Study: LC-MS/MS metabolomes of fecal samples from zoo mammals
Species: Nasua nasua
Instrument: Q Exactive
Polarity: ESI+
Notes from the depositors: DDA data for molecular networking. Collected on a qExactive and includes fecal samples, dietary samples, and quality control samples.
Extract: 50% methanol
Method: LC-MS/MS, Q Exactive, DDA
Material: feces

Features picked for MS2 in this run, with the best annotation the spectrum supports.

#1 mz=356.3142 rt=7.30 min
71.086 80 C5H11+
88.112 30 C5H14N+
113.071 6
152.143 8 C10H18N+
166.159 8 C11H20N+ (loss of C10H22O3)
222.221 24 C15H28N+ (loss of C6H14O3)
232.206 7
250.216 13
268.227 100 C16H30NO2+ (loss of C5H12O)
338.304 17 C21H40NO2+ (loss of H2O)
Likely formula C21H41NO3 ([M+H]+, ion C21H42NO3+). (p = 1.00).
Possible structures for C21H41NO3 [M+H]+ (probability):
- 16-oxo-16-(pentylamino)hexadecanoic acid, CCCCCNC(=O)CCCCCCCCCCCCCCC(=O)O (0.45)
- CCC(C)CNC(=O)CCCCCCCCCCCCCCC(=O)O (in silico) (0.10)
- none of these (0.45)

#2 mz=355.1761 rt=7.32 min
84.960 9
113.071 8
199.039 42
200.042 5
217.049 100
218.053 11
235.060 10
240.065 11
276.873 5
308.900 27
Unknown.

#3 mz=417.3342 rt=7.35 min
81.070 24 C6H9+
95.085 22 C7H11+
109.101 16 C8H13+
135.117 11 C10H15+
175.112 14 C12H15O+
177.127 11 C12H17O+
269.190 12
381.315 29 C27H41O+ (loss of 2 H2O)
399.326 22 C27H43O2+ (loss of H2O)
417.336 100 precursor
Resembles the [M+H]+ spectrum of 7-Oxocholesterol (CC(C)CCCC(C)C1CCC2C3C(=O)C=C4CC(O)CCC4(C)C3CCC12C, m/z 401.3414); the precursor differs by +O. Likely C27H44O3, observed as [M+H]+. The scaffold is a hypothesis.

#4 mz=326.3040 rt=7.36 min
72.081 100 C4H10N+
98.060 4 C5H8NO+
116.972 4
233.900 13
238.879 3
243.884 7
261.895 21
262.896 3
308.294 62 C20H38NO+ (loss of H2O)
326.305 79 precursor
Composition C20H40NO2+; not identified further. (p = 0.99)

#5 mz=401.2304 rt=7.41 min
72.081 23
81.070 12 C6H9+
95.085 14 C7H11+
118.086 7
181.085 6 C10H13O3+
197.081 100 C10H13O4+
231.101 12 C14H15O3+ (loss of C10H18O2)
237.111 6 C13H17O4+ (loss of C11H16O)
343.221 12
401.233 13 precursor
Composition C24H33O5+; not identified further. (p = 0.99)

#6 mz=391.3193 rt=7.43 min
57.070 10 C4H9+
71.086 11 C5H11+
95.085 7 C7H11+
113.071 11
123.044 100 C7H7O2+
137.069 7
149.024 78
149.060 84 C9H9O2+
163.075 53 C10H11O2+
177.091 8 C11H13O2+
Composition C25H43O3+; not identified further. (p = 1.00).
Possible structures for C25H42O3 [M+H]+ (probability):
- 1-(3,5-dihydroxyphenyl)nonadecan-2-one, CCCCCCCCCCCCCCCCCC(=O)Cc1cc(O)cc(O)c1 (0.10)
- OCCCCCCCCCCC=CCCCCCCCc1cc(O)cc(O)c1 (in silico) (0.03)
- none of these (0.87)

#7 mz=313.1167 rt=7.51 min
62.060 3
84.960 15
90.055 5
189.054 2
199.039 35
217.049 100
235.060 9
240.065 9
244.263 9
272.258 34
No confident match or formula.

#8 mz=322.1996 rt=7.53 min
166.123 7 C10H16NO+ (loss of C8H12O3)
205.159 10 C14H21O+ (loss of C4H7NO3)
258.185 11 C17H24NO+ (loss of CH2O2 + H2O)
258.844 8
260.200 8 C17H26NO+ (loss of CH2O3)
276.853 27
286.180 65 C18H24NO2+ (loss of 2 H2O)
299.060 12
304.190 100 C18H26NO3+ (loss of H2O)
322.200 58 precursor
Composition C18H28NO4+; not identified further. (p = 0.98)

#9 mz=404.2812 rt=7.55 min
56.050 33 C3H6N+
74.024 38 C2H4NO2+
75.026 20 C3H7S+
80.948 4
149.026 8 C5H9O3S+
166.053 98 C5H12NO3S+
171.138 5 C10H19O2+
294.278 5 C19H36NO+ (loss of C2H6O3S)
297.063 29
340.284 100 C20H38NO3+ (loss of CH4OS)
Likely formula C21H41NO4S ([M+H]+, ion C21H42NO4S+). (p = 0.97).
Possible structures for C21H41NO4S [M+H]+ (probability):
- 2-(hexadecanoylamino)-4-methylsulfinylbutanoic acid, CCCCCCCCCCCCCCCC(=O)NC(CCS(C)=O)C(=O)O (in silico) (0.16)
- none of these (0.84)

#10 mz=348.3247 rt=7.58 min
67.054 4 C5H7+
71.086 12 C5H11+
81.070 11 C6H9+
86.096 19 C5H12N+
88.112 100 C5H14N+
90.977 22
95.085 15 C7H11+
109.101 10 C8H13+
170.154 5 C10H20NO+ (loss of C13H22)
348.325 7 precursor
Composition C23H42NO+; not identified further. (p = 1.00)

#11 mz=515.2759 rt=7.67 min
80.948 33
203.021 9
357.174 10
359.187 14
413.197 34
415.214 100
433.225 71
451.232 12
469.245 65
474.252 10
No confident match or formula.

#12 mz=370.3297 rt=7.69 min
57.070 43 C4H9+
74.096 27 C4H12N+
95.085 7 C7H11+
149.023 84
152.144 13 C10H18N+
166.159 14 C11H20N+
180.175 22 C12H22N+ (loss of C10H22O3)
250.253 21 C17H32N+ (loss of C5H12O3)
296.258 100 C18H34NO2+ (loss of C4H10O)
324.325 10 C21H42NO+ (loss of CH2O2)
Likely formula C22H43NO3 ([M+H]+, ion C22H44NO3+). (p = 0.99).
Possible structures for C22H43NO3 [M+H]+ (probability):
- 18-(butylamino)-18-oxooctadecanoic acid, CCCCNC(=O)CCCCCCCCCCCCCCCCC(=O)O (0.30)
- 18-(2-methylpropylamino)-18-oxooctadecanoic acid, CC(C)CNC(=O)CCCCCCCCCCCCCCCCC(=O)O (in silico) (0.06)
- none of these (0.64)

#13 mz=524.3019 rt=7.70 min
81.070 5 C6H9+
95.086 5 C7H11+
126.022 65 C2H8NO3S+
163.148 5 C12H19+
165.091 100 C10H13O2+
205.122 38 C13H17O2+
207.907 5
235.169 7 C15H23O2+
399.287 10 C26H39O3+ (loss of C2H7NO3S)
481.849 5
Composition C28H46NO6S+; not identified further. (p = 0.99)

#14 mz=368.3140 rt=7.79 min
70.065 75 C4H8N+
72.081 46 C4H10N+
95.086 1
170.026 1
286.920 1
304.887 1
322.310 13 C21H40NO+ (loss of CH2O2)
327.077 58
328.081 2
350.305 100 C22H40NO2+ (loss of H2O)
Composition C22H42NO3+; not identified further. (p = 0.95).
Possible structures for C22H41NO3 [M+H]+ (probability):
- 18-oxo-18-pyrrolidin-1-yloctadecanoic acid, O=C(O)CCCCCCCCCCCCCCCCC(=O)N1CCCC1 (in silico) (0.07)
- none of these (0.93)

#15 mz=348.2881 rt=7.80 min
62.060 100 C2H8NO+
67.054 12 C5H7+
81.070 14 C6H9+
93.070 12 C7H9+
95.085 11 C7H11+
107.086 9 C8H11+
119.086 13 C9H11+
121.101 12 C9H13+
133.101 12 C10H13+
203.179 12 C15H23+ (loss of C7H15NO2)
NAE 20:4, C22H37NO2, [M+H]+; N-acylethanolamine by its class-specific fragments.

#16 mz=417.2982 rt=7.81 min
81.070 12 C6H9+
95.085 11 C7H11+
149.096 11 C10H13O+
163.111 8 C11H15O+
165.091 100 C10H13O2+
177.091 6 C11H13O2+
191.107 13 C12H15O2+
203.106 6 C13H15O2+
205.122 24 C13H17O2+
399.289 11 C26H39O3+ (loss of H2O)
Composition C26H41O4+; not identified further. (p = 1.00)

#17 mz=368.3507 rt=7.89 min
69.070 3
71.086 9 C5H11+
81.070 2
83.086 3
88.112 100 C5H14N+
95.085 3
97.101 2
327.078 13
350.341 10 C23H44NO+ (loss of H2O)
368.352 9 precursor
Likely formula C23H45NO2 ([M+H]+, ion C23H46NO2+). (p = 0.92)

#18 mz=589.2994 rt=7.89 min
124.076 2
180.102 57 C10H14NO2+
194.214 1
287.062 1
297.120 2
299.139 100 C17H19N2O3+
303.170 17 C17H23N2O3+
316.833 1
464.219 11
465.221 2
Likely formula C33H40N4O6 ([M+H]+, ion C33H41N4O6+). (p = 0.98)

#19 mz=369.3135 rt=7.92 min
88.112 56
95.085 51 C7H11+
109.101 47 C8H13+
113.096 100 C7H13O+
149.132 45 C11H17+
161.132 54 C12H17+
175.148 43 C13H19+ (loss of C13H22O)
215.179 48 C16H23+ (loss of C10H18O)
327.077 60
369.315 84 precursor
Composition C26H41O+; not identified further. Class: Steroids and steroid derivatives. (p = 0.98)

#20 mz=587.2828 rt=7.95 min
178.068 6
180.102 32 C10H14NO2+
184.889 9
211.797 7
215.901 6
299.138 100 C17H19N2O3+
301.154 14 C17H21N2O3+
Composition C33H39N4O6+; not identified further. Class: Tetrapyrroles and derivatives. (p = 0.99)

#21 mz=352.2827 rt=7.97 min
81.070 10 C6H9+
90.055 100 C3H8NO2+
90.977 15
95.086 14 C7H11+
109.101 4 C8H13+
123.117 3 C9H15+
133.101 4 C10H13+
175.147 3 C13H19+ (loss of C8H19NO3)
263.236 4 C18H31O+ (loss of C3H7NO2)
306.906 4
[M+H]+ of C21H37NO3. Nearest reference: FA 18:2 amide of alanine; the fit is partial.

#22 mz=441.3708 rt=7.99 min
95.085 100 C7H11+
109.101 50 C8H13+
121.101 40 C9H13+
123.117 39 C9H15+
135.117 46 C10H15+
149.132 44 C11H17+
163.148 44 C12H19+
177.164 40 C13H21+
203.179 44 C15H23+
359.146 47
Composition C30H49O2+; not identified further. (p = 1.00)

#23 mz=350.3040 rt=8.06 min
62.060 100 C2H8NO+
67.054 4 C5H7+
81.070 10 C6H9+
88.076 10
90.977 20
95.086 8 C7H11+
109.101 4 C8H13+
121.101 4 C9H13+
135.117 4 C10H15+
350.305 4 precursor
Lipid NAE 20:3 (C22H39NO2, [M+H]+), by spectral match.

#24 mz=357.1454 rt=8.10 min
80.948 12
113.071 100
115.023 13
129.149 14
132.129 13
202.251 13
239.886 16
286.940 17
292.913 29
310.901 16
Unknown.

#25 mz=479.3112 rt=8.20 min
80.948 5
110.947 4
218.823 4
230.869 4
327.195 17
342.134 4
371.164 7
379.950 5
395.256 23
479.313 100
Not annotated.

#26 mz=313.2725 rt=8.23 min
55.055 38 C4H7+
69.070 91 C5H9+
81.070 73 C6H9+
83.085 86 C6H11+
95.086 85 C7H11+
97.101 100 C7H13+
109.101 53 C8H13+
111.117 39 C8H15+
121.101 43 C9H13+ (loss of C10H24O3)
135.117 42 C10H15+ (loss of C9H22O3)
Composition C19H37O3+; not identified further. Class: Fatty Acyls. (p = 1.00)

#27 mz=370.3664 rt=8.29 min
71.086 34 C5H11+
85.101 2
88.112 100 C5H14N+
91.058 2
222.221 9
250.217 2
268.227 47
338.305 8
352.357 26 C23H46NO+ (loss of H2O)
370.368 3 precursor
Composition C23H48NO2+; not identified further. (p = 0.99)

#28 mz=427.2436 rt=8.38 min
90.976 6
95.078 4
167.104 38 C8H16NaO2+
189.016 20 C8H6NaO4+
266.314 5
301.141 29 C16H22NaO4+ (loss of C8H14O)
315.120 32 C16H20NaO5+ (loss of C8H16)
360.270 5
385.176 6
427.245 100 precursor
Likely formula C24H36O5 ([M+Na]+, ion C24H36NaO5+). (p = 0.92).
Possible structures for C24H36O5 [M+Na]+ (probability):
- CCCCC(CC)COC(=O)c1ccccc1C(=O)OCC(CC)CCC(C)=O (in silico) (0.14)
- 2-O-octanoyl 1-O-octyl benzene-1,2-dicarboxylate, CCCCCCCCOC(=O)c1ccccc1C(=O)OC(=O)CCCCCCC (0.12)
- none of these (0.74)

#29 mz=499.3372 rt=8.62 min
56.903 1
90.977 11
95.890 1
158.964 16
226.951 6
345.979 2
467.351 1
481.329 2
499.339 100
No annotation.

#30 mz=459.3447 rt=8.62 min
69.070 9 C5H9+
81.070 11 C6H9+
95.085 5 C7H11+
97.101 5 C7H13+
149.096 11 C10H13O+
165.091 100 C10H13O2+
177.091 12 C11H13O2+
191.107 10 C12H15O2+
205.122 15 C13H17O2+
219.138 4
Composition C29H47O4+; not identified further. (p = 1.00)

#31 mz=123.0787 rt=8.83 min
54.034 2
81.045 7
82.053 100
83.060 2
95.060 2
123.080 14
Not annotated.

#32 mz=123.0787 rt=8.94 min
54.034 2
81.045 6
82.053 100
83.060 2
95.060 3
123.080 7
Not annotated.

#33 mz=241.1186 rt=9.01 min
90.977 17
159.066 35 C8H7N4+ (loss of C4H6N2)
160.074 14 C8H8N4+•
173.082 16 C9H9N4+ (loss of C3H4N2)
187.098 6 C10H11N4+ (loss of C2H2N2)
199.098 7 C11H11N4+ (loss of CH2N2)
200.093 100 C10H10N5+ (loss of C2H3N)
200.201 6
214.109 7 C11H12N5+ (loss of HCN)
241.119 40 precursor
Ion formula probably C12H13N6+. (p = 0.80)

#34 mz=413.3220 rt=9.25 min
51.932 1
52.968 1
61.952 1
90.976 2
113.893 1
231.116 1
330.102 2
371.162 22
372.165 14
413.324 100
Unassigned.

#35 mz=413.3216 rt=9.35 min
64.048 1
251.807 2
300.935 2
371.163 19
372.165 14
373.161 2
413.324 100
Unassigned.

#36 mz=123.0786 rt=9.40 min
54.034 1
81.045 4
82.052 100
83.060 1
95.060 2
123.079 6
No confident match or formula.

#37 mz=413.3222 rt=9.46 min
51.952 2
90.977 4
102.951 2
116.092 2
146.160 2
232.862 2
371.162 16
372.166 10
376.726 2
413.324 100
Unknown.

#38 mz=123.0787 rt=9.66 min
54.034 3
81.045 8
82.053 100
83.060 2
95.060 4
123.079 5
Not annotated.

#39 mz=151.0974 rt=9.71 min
67.029 11 C3H3N2+ (loss of C4H8N2)
68.050 11 C4H6N+ (loss of C3H5N3)
69.045 22 C3H5N2+ (loss of C4H6N2)
109.076 20 C6H9N2+ (loss of CH2N2)
110.071 57 C5H8N3+ (loss of C2H3N)
111.079 39
122.071 17 C6H8N3+ (loss of CH3N)
124.087 16 C6H10N3+ (loss of HCN)
134.071 12 C7H8N3+ (loss of NH3)
151.097 100 precursor
Composition C7H11N4+; not identified further. (p = 0.99)
